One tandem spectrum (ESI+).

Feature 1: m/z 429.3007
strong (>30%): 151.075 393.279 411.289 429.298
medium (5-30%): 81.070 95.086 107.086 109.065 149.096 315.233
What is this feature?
The ion is C27H41O4+. Observed at 5.2 min.
Peak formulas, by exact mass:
- m/z 429.298 precursor
- m/z 411.289 C27H39O3+
- m/z 393.279 C27H37O2+
- m/z 315.233 C21H31O2+
- m/z 151.075 C9H11O2+
- m/z 149.096 C10H13O+
- m/z 109.065 C7H9O+
- m/z 107.086 C8H11+
- m/z 95.086 C7H11+
- m/z 81.070 C6H9+

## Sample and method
Listed for the study as a whole: Homo sapiens, Solanum lycopersicum
Acquired on: Q Exactive
Preparation in this study: Extraction in 70/30 MeOH/water, Oasis HLB SPE, resuspended with amitriptyline internal standard. UHPLC Kinetex C18 or C18 polar column, water/acetonitrile with formic acid, Q Exactive positive mode, data-dependent MS2.
Group: mixture percent fecal 1_fecal 2_tomato_serum: 40_20_20_20
Extract: 70/30 methanol/water, SPE
Material: mixture of extracts
Method: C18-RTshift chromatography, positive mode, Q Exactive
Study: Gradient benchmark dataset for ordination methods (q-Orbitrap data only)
